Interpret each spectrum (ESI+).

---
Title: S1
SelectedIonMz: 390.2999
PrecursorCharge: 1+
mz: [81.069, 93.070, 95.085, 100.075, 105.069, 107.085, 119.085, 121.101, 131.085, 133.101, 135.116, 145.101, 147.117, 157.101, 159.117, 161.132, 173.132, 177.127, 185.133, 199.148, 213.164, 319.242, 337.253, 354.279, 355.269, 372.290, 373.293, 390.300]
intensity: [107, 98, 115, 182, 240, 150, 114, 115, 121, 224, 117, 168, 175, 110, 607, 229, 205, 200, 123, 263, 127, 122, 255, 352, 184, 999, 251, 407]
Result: Ion formula C24H40NO3+; adduct and structure open. Likely class: Steroids and steroid derivatives. Observed at 8.5 min.
Peak formulas, by exact mass: 390.300 C24H40NO3+ precursor; 372.290 C24H38NO2+; 354.279 C24H36NO+; 337.253 C24H33O+; 319.242 C24H31+; 199.148 C15H19+; 185.133 C14H17+; 177.127 C12H17O+; 173.132 C13H17+; 161.132 C12H17+; 159.117 C12H15+; 157.101 C12H13+; 147.117 C11H15+; 145.101 C11H13+; 135.116 C10H15+; 133.101 C10H13+; 131.085 C10H11+; 121.101 C9H13+; 119.085 C9H11+; 107.085 C8H11+; 105.069 C8H9+; 100.075 C5H10NO+; 95.085 C7H11+; 93.070 C7H9+; 81.069 C6H9+

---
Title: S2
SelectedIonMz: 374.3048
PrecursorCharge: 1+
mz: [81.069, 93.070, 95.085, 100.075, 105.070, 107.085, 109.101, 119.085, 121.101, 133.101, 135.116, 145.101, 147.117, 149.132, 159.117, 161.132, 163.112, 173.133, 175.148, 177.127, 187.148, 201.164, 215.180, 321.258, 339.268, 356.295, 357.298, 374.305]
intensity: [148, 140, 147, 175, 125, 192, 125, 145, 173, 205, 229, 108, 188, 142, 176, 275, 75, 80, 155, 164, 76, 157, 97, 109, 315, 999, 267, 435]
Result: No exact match. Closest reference: ChenoDeoxyCholic acid, CC(CCC(=O)O)C1CCC2C3C(O)CC4CC(O)CCC4(C)C3CCC12C ([M+H-H2O]+ 375.2894), shifted by -0.9840 (+HN -O). Ion formula C24H40NO2+. Probably O replaced by NH (such as acid to amide); the site is not known. The formula is firmer than the structure. Observed at 8.3 min.
Peak formulas, by exact mass: 374.305 C24H40NO2+ precursor; 356.295 C24H38NO+; 339.268 C24H35O+; 215.180 C16H23+; 201.164 C15H21+; 177.127 C12H17O+; 175.148 C13H19+; 173.133 C13H17+; 163.112 C11H15O+; 161.132 C12H17+; 159.117 C12H15+; 149.132 C11H17+; 147.117 C11H15+; 145.101 C11H13+; 135.116 C10H15+; 133.101 C10H13+; 121.101 C9H13+; 119.085 C9H11+; 109.101 C8H13+; 107.085 C8H11+; 105.070 C8H9+; 100.075 C5H10NO+; 95.085 C7H11+; 93.070 C7H9+; 81.069 C6H9+

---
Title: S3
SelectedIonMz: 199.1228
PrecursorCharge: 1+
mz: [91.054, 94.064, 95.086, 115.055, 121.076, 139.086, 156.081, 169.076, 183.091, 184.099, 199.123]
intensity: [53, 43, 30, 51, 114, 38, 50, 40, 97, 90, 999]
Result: Ion C13H15N2+, likely [M+H]+ of C13H14N2; structure open. Observed at 8.1 min.
Peak formulas, by exact mass: 199.123 C13H15N2+ precursor; 184.099 C12H12N2+•; 183.091 C12H11N2+; 169.076 C11H9N2+; 156.081 C11H10N+; 121.076 C7H9N2+; 115.055 C9H7+; 95.086 C7H11+; 94.064 C6H8N+; 91.054 C7H7+

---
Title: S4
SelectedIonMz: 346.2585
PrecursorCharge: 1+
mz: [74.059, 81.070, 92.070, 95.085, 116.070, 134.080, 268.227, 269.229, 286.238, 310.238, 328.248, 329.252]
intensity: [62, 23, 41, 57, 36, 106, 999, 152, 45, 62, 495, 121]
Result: Ion C18H36NO5+, likely [M+H]+ of C18H35NO5; structure open. Observed at 7.6 min.
Peak formulas, by exact mass: 328.248 C18H34NO4+; 286.238 C16H32NO3+; 268.227 C16H30NO2+; 134.080 C5H12NO3+; 95.085 C7H11+; 92.070 C3H10NO2+; 74.059 C3H8NO+

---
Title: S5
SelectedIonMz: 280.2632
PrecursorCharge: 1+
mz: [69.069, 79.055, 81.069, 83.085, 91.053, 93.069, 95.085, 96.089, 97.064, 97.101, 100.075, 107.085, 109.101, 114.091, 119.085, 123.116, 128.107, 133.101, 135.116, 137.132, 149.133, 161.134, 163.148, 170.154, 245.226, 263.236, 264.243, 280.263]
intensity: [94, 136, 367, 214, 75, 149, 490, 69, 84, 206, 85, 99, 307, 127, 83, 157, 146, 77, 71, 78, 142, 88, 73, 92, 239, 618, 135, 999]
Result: Ion formula C18H34NO+; adduct and structure open. Observed at 8.3 min.
Peak formulas, by exact mass: 280.263 C18H34NO+ precursor; 263.236 C18H31O+; 245.226 C18H29+; 170.154 C10H20NO+; 163.148 C12H19+; 149.133 C11H17+; 137.132 C10H17+; 135.116 C10H15+; 133.101 C10H13+; 128.107 C7H14NO+; 123.116 C9H15+; 119.085 C9H11+; 114.091 C6H12NO+; 109.101 C8H13+; 107.085 C8H11+; 100.075 C5H10NO+; 97.101 C7H13+; 97.064 C6H9O+; 95.085 C7H11+; 93.069 C7H9+; 91.053 C7H7+; 83.085 C6H11+; 81.069 C6H9+; 79.055 C6H7+; 69.069 C5H9+

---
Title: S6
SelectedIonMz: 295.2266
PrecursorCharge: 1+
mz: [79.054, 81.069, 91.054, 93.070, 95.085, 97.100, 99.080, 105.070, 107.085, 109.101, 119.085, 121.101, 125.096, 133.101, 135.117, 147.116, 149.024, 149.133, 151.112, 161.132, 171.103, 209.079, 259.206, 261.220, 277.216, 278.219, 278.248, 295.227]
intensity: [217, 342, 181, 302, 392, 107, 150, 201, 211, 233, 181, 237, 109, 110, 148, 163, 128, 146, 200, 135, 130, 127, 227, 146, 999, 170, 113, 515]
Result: Ion formula C18H31O3+; adduct and structure open. Observed at 7.8 min.
Peak formulas, by exact mass: 295.227 C18H31O3+ precursor; 277.216 C18H29O2+; 161.132 C12H17+; 151.112 C10H15O+; 149.133 C11H17+; 147.116 C11H15+; 135.117 C10H15+; 133.101 C10H13+; 125.096 C8H13O+; 121.101 C9H13+; 119.085 C9H11+; 109.101 C8H13+; 107.085 C8H11+; 105.070 C8H9+; 99.080 C6H11O+; 97.100 C7H13+; 95.085 C7H11+; 93.070 C7H9+; 91.054 C7H7+; 81.069 C6H9+; 79.054 C6H7+

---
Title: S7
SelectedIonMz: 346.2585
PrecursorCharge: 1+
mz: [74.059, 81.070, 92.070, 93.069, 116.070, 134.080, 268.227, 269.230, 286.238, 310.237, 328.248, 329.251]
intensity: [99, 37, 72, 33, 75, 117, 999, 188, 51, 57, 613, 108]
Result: Ion C18H36NO5+, likely [M+H]+ of C18H35NO5; structure open. Observed at 7.6 min.
Peak formulas, by exact mass: 328.248 C18H34NO4+; 310.237 C18H32NO3+; 268.227 C16H30NO2+; 134.080 C5H12NO3+; 116.070 C5H10NO2+; 92.070 C3H10NO2+; 74.059 C3H8NO+

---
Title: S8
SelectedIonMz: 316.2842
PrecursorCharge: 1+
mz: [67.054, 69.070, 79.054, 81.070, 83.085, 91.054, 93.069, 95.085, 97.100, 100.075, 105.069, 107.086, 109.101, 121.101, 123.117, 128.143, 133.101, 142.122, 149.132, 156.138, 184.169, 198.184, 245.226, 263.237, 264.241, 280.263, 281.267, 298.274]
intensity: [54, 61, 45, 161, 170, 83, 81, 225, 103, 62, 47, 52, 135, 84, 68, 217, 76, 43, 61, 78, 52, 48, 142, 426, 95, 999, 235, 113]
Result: Ion C18H38NO3+, likely [M+H]+ of C18H37NO3; structure open. Likely class: Fatty Acyls. Observed at 8.3 min.
Peak formulas, by exact mass: 298.274 C18H36NO2+; 280.263 C18H34NO+; 245.226 C18H29+; 198.184 C12H24NO+; 184.169 C11H22NO+; 156.138 C9H18NO+; 149.132 C11H17+; 142.122 C8H16NO+; 133.101 C10H13+; 128.143 C8H18N+; 123.117 C9H15+; 121.101 C9H13+; 109.101 C8H13+; 107.086 C8H11+; 105.069 C8H9+; 100.075 C5H10NO+; 97.100 C7H13+; 95.085 C7H11+; 93.069 C7H9+; 91.054 C7H7+; 83.085 C6H11+; 81.070 C6H9+; 79.054 C6H7+; 69.070 C5H9+; 67.054 C5H7+

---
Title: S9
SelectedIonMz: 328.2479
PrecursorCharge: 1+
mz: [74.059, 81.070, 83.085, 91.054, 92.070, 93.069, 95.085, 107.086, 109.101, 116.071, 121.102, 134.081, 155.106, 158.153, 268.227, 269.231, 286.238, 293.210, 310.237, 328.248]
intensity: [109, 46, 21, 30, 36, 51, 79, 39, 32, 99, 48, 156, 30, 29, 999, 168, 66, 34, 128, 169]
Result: Ion formula C18H34NO4+; adduct and structure open. Observed at 7.6 min.
Peak formulas, by exact mass: 328.248 C18H34NO4+ precursor; 310.237 C18H32NO3+; 286.238 C16H32NO3+; 268.227 C16H30NO2+; 134.081 C5H12NO3+; 121.102 C9H13+; 116.071 C5H10NO2+; 95.085 C7H11+; 93.069 C7H9+; 81.070 C6H9+; 74.059 C3H8NO+

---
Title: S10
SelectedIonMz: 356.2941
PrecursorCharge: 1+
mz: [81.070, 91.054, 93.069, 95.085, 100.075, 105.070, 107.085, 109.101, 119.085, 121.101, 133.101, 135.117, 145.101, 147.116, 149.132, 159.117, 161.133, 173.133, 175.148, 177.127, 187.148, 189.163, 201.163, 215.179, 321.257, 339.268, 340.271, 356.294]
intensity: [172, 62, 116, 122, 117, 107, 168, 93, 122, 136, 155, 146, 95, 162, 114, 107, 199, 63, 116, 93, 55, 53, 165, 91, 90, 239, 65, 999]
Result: Ion formula C24H38NO+; adduct and structure open. Likely class: Steroids and steroid derivatives. Observed at 8.4 min.
Peak formulas, by exact mass: 356.294 C24H38NO+ precursor; 339.268 C24H35O+; 321.257 C24H33+; 215.179 C16H23+; 201.163 C15H21+; 189.163 C14H21+; 187.148 C14H19+; 177.127 C12H17O+; 175.148 C13H19+; 173.133 C13H17+; 161.133 C12H17+; 159.117 C12H15+; 149.132 C11H17+; 147.116 C11H15+; 145.101 C11H13+; 135.117 C10H15+; 133.101 C10H13+; 121.101 C9H13+; 119.085 C9H11+; 109.101 C8H13+; 107.085 C8H11+; 105.070 C8H9+; 100.075 C5H10NO+; 95.085 C7H11+; 93.069 C7H9+; 91.054 C7H7+; 81.070 C6H9+

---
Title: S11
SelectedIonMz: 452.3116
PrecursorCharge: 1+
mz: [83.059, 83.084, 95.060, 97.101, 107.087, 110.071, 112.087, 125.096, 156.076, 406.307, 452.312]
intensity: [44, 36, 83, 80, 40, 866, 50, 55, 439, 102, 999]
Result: Ion C24H42N3O5+, likely [M+H]+ of C24H41N3O5; structure open. Likely class: Carboxylic acids and derivatives. Observed at 7.6 min.
Peak formulas, by exact mass: 452.312 C24H42N3O5+ precursor; 406.307 C23H40N3O3+; 156.076 C6H10N3O2+; 125.096 C8H13O+; 112.087 C5H10N3+; 110.071 C5H8N3+; 97.101 C7H13+; 95.060 C5H7N2+; 83.059 C4H7N2+
Ranked candidates for C24H41N3O5 [M+H]+: O=C(O)CCCCCCCCCCCCCCCCC(=O)NC(Cc1cnc[nH]1)C(=O)O (in silico), p=0.09; O=C(CCCCCCCC1OC1CCCCCCCCO)NC(Cc1cnc[nH]1)C(=O)O (in silico), p=0.05; none of these, p=0.86

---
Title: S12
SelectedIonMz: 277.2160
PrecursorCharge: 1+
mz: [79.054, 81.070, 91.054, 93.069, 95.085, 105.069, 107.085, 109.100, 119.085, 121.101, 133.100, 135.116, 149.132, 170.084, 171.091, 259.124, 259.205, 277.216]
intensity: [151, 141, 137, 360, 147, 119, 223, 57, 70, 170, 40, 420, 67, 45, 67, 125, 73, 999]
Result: Ion formula C18H29O2+; adduct and structure open. Observed at 8.5 min.
Peak formulas, by exact mass: 277.216 C18H29O2+ precursor; 259.205 C18H27O+; 149.132 C11H17+; 135.116 C10H15+; 133.100 C10H13+; 121.101 C9H13+; 119.085 C9H11+; 109.100 C8H13+; 107.085 C8H11+; 105.069 C8H9+; 95.085 C7H11+; 93.069 C7H9+; 91.054 C7H7+; 81.070 C6H9+; 79.054 C6H7+

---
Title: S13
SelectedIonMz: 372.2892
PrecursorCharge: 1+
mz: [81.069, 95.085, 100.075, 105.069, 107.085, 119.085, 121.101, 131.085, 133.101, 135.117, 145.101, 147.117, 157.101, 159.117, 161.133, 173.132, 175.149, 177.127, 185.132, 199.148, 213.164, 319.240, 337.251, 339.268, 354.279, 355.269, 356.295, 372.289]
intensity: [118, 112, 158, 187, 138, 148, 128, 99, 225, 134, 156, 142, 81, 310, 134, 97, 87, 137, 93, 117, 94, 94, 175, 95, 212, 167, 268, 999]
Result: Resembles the [M+H-2H2O]+ spectrum of Muricholic acid (CC(CCC(=O)O)C1CCC2C3C(O)C(O)C4CC(O)CCC4(C)C3CCC12C, m/z 373.2737); the precursor differs by +HN -O. That gives C24H38NO2+. The scaffold is a hypothesis. Observed at 8.5 min.
Peak formulas, by exact mass: 372.289 C24H38NO2+ precursor; 354.279 C24H36NO+; 337.251 C24H33O+; 319.240 C24H31+; 199.148 C15H19+; 185.132 C14H17+; 177.127 C12H17O+; 173.132 C13H17+; 161.133 C12H17+; 159.117 C12H15+; 157.101 C12H13+; 147.117 C11H15+; 145.101 C11H13+; 135.117 C10H15+; 133.101 C10H13+; 131.085 C10H11+; 121.101 C9H13+; 119.085 C9H11+; 107.085 C8H11+; 105.069 C8H9+; 100.075 C5H10NO+; 95.085 C7H11+; 81.069 C6H9+

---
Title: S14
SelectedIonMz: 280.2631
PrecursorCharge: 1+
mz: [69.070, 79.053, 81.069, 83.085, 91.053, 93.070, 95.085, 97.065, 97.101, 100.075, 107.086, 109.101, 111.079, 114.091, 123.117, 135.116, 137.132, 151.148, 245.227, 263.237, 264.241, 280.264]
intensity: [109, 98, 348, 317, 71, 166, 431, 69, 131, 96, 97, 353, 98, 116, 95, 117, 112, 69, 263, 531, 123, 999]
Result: Ion formula C18H34NO+; adduct and structure open. Observed at 8.4 min.
Peak formulas, by exact mass: 280.264 C18H34NO+ precursor; 263.237 C18H31O+; 245.227 C18H29+; 151.148 C11H19+; 137.132 C10H17+; 135.116 C10H15+; 123.117 C9H15+; 114.091 C6H12NO+; 109.101 C8H13+; 107.086 C8H11+; 100.075 C5H10NO+; 97.101 C7H13+; 97.065 C6H9O+; 95.085 C7H11+; 93.070 C7H9+; 91.053 C7H7+; 83.085 C6H11+; 81.069 C6H9+; 79.053 C6H7+; 69.070 C5H9+

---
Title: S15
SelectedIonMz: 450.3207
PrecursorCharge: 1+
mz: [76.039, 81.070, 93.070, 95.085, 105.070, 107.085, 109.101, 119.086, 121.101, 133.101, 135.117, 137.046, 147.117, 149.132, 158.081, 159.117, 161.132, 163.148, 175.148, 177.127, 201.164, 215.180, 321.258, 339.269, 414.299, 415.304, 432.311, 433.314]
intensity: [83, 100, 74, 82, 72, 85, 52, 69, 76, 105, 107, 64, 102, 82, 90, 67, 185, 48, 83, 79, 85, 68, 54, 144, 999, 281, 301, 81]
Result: C26H43NO5, seen as [M+H]+. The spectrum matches Glycoursodeoxycholic acid, CC(CCC(=O)NCC(=O)O)C1CCC2C3C(O)CC4CC(O)CCC4(C)C3CCC12C (MSI level 2). Could also be glycodeoxycholic acid (CC(CCC(=O)NCC(=O)O)C1CCC2C3CCC4CC(O)CCC4(C)C3CC(O)C12C). Class: Lipids and lipid-like molecules / Steroids and steroid derivatives. Observed at 8.3 min.
Peak formulas, by exact mass: 432.311 C26H42NO4+; 414.299 C26H40NO3+; 339.269 C24H35O+; 201.164 C15H21+; 177.127 C12H17O+; 175.148 C13H19+; 163.148 C12H19+; 161.132 C12H17+; 159.117 C12H15+; 158.081 C7H12NO3+; 149.132 C11H17+; 147.117 C11H15+; 135.117 C10H15+; 133.101 C10H13+; 121.101 C9H13+; 119.086 C9H11+; 109.101 C8H13+; 107.085 C8H11+; 105.070 C8H9+; 95.085 C7H11+; 93.070 C7H9+; 81.070 C6H9+; 76.039 C2H6NO2+

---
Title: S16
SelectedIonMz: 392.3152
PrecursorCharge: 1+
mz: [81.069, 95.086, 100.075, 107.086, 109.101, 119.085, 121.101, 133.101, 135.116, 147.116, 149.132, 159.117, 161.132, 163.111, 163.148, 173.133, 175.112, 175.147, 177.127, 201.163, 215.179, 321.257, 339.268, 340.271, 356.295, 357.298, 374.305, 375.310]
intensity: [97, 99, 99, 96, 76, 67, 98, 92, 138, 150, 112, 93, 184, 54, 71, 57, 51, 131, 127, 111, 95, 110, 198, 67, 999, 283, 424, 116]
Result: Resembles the [M+H]+ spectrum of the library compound (CC(CCC(=O)OCCN)C1CCC2C3CC(O)C4CC(O)CCC4(C)C3CCC12C, m/z 436.3421); the precursor differs by -C2H4O. Likely C24H41NO3, observed as [M+H]+. The scaffold is a hypothesis. Observed at 8.4 min.
Peak formulas, by exact mass: 374.305 C24H40NO2+; 356.295 C24H38NO+; 339.268 C24H35O+; 321.257 C24H33+; 215.179 C16H23+; 201.163 C15H21+; 177.127 C12H17O+; 175.147 C13H19+; 163.148 C12H19+; 163.111 C11H15O+; 161.132 C12H17+; 159.117 C12H15+; 149.132 C11H17+; 147.116 C11H15+; 135.116 C10H15+; 133.101 C10H13+; 121.101 C9H13+; 119.085 C9H11+; 107.086 C8H11+; 100.075 C5H10NO+; 95.086 C7H11+

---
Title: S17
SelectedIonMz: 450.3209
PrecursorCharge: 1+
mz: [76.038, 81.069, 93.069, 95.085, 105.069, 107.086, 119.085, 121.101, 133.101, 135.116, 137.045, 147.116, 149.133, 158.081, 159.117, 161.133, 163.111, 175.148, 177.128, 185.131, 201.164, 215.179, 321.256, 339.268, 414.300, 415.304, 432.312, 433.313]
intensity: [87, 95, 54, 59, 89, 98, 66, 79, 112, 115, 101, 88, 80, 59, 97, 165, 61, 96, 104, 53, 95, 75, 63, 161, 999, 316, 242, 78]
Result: [M+H]+ of C26H43NO5: Glycoursodeoxycholic acid, CC(CCC(=O)NCC(=O)O)C1CCC2C3C(O)CC4CC(O)CCC4(C)C3CCC12C, or an isomer much like it. Likely class: Steroids and steroid derivatives. Observed at 8.3 min.
Peak formulas, by exact mass: 414.300 C26H40NO3+; 339.268 C24H35O+; 321.256 C24H33+; 215.179 C16H23+; 185.131 C14H17+; 177.128 C12H17O+; 175.148 C13H19+; 163.111 C11H15O+; 159.117 C12H15+; 158.081 C7H12NO3+; 147.116 C11H15+; 135.116 C10H15+; 133.101 C10H13+; 121.101 C9H13+; 119.085 C9H11+; 107.086 C8H11+; 105.069 C8H9+; 95.085 C7H11+; 93.069 C7H9+; 81.069 C6H9+; 76.038 C2H6NO2+

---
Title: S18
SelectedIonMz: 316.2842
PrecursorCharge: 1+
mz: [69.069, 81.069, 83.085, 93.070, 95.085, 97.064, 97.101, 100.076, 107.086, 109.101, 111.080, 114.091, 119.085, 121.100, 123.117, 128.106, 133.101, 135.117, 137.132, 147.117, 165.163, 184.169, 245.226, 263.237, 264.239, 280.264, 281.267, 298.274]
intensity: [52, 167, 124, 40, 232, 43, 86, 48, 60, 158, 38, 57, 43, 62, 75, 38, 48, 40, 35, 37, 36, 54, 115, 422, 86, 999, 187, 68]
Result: Ion C18H38NO3+, likely [M+H]+ of C18H37NO3; structure open. Likely class: Fatty Acyls. Observed at 8.3 min.
Peak formulas, by exact mass: 298.274 C18H36NO2+; 280.264 C18H34NO+; 263.237 C18H31O+; 245.226 C18H29+; 184.169 C11H22NO+; 135.117 C10H15+; 133.101 C10H13+; 123.117 C9H15+; 121.100 C9H13+; 119.085 C9H11+; 114.091 C6H12NO+; 109.101 C8H13+; 107.086 C8H11+; 100.076 C5H10NO+; 97.101 C7H13+; 97.064 C6H9O+; 95.085 C7H11+; 83.085 C6H11+; 81.069 C6H9+; 69.069 C5H9+

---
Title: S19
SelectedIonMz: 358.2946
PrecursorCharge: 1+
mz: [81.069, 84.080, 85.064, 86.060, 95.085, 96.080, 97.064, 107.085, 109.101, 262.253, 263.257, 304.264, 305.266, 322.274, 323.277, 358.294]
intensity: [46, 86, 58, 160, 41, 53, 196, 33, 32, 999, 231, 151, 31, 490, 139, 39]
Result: Ion formula C20H40NO4+; adduct and structure open. Observed at 8.2 min.
Peak formulas, by exact mass: 358.294 C20H40NO4+ precursor; 322.274 C20H36NO2+; 262.253 C18H32N+; 97.064 C6H9O+; 96.080 C6H10N+; 95.085 C7H11+; 86.060 C4H8NO+; 85.064 C5H9O+; 84.080 C5H10N+; 81.069 C6H9+

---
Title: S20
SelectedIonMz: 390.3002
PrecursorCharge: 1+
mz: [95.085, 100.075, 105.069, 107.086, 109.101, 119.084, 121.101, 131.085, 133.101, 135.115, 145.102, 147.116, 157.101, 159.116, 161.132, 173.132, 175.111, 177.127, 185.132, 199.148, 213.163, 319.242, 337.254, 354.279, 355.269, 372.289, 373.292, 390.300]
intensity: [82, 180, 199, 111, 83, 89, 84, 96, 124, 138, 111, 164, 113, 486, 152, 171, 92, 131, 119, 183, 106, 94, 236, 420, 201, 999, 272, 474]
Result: Ion formula C24H40NO3+; adduct and structure open. Likely class: Steroids and steroid derivatives. Observed at 8.5 min.
Peak formulas, by exact mass: 390.300 C24H40NO3+ precursor; 372.289 C24H38NO2+; 354.279 C24H36NO+; 319.242 C24H31+; 213.163 C16H21+; 199.148 C15H19+; 185.132 C14H17+; 177.127 C12H17O+; 175.111 C12H15O+; 173.132 C13H17+; 161.132 C12H17+; 159.116 C12H15+; 157.101 C12H13+; 147.116 C11H15+; 145.102 C11H13+; 133.101 C10H13+; 131.085 C10H11+; 121.101 C9H13+; 119.084 C9H11+; 109.101 C8H13+; 107.086 C8H11+; 105.069 C8H9+; 100.075 C5H10NO+; 95.085 C7H11+

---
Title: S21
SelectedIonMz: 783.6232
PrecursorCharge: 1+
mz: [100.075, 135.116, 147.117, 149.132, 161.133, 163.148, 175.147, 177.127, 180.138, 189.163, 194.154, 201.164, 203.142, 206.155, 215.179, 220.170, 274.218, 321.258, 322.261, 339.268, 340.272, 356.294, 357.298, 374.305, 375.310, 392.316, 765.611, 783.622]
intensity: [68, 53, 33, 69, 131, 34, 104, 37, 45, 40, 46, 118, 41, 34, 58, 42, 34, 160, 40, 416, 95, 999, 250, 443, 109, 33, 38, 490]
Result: Ion formula C48H83N2O6+; adduct and structure open. Likely class: Steroids and steroid derivatives. Observed at 8.4 min.
Peak formulas, by exact mass: 783.622 C48H83N2O6+ precursor; 374.305 C24H40NO2+; 356.294 C24H38NO+; 339.268 C24H35O+; 321.258 C24H33+; 215.179 C16H23+; 203.142 C14H19O+; 201.164 C15H21+; 194.154 C12H20NO+; 189.163 C14H21+; 180.138 C11H18NO+; 175.147 C13H19+; 161.133 C12H17+; 149.132 C11H17+; 135.116 C10H15+; 100.075 C5H10NO+

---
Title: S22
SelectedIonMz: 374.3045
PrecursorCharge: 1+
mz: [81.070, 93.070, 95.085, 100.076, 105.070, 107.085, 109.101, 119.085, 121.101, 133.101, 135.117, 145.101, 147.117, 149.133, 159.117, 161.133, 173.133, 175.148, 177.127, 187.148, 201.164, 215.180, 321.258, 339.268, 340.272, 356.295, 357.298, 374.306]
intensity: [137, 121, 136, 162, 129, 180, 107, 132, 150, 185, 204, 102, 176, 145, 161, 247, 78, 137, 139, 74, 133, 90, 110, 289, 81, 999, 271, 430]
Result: Level 3: related to the [M+H-H2O]+ ion of ChenoDeoxyCholic acid, CC(CCC(=O)O)C1CCC2C3C(O)CC4CC(O)CCC4(C)C3CCC12C, with +HN -O (-0.9840 Da). That gives C24H40NO2+. Most simply O replaced by NH (such as acid to amide), position undetermined. The scaffold is a hypothesis. May be an in-source fragment of S16. Observed at 8.4 min.
Peak formulas, by exact mass: 374.306 C24H40NO2+ precursor; 356.295 C24H38NO+; 339.268 C24H35O+; 321.258 C24H33+; 215.180 C16H23+; 201.164 C15H21+; 187.148 C14H19+; 177.127 C12H17O+; 175.148 C13H19+; 173.133 C13H17+; 161.133 C12H17+; 159.117 C12H15+; 149.133 C11H17+; 147.117 C11H15+; 145.101 C11H13+; 135.117 C10H15+; 133.101 C10H13+; 121.101 C9H13+; 119.085 C9H11+; 109.101 C8H13+; 107.085 C8H11+; 105.070 C8H9+; 95.085 C7H11+; 93.070 C7H9+; 81.070 C6H9+

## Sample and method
Instrument: impact II
Sample: run type: blank; method: positive mode, impact II
Study: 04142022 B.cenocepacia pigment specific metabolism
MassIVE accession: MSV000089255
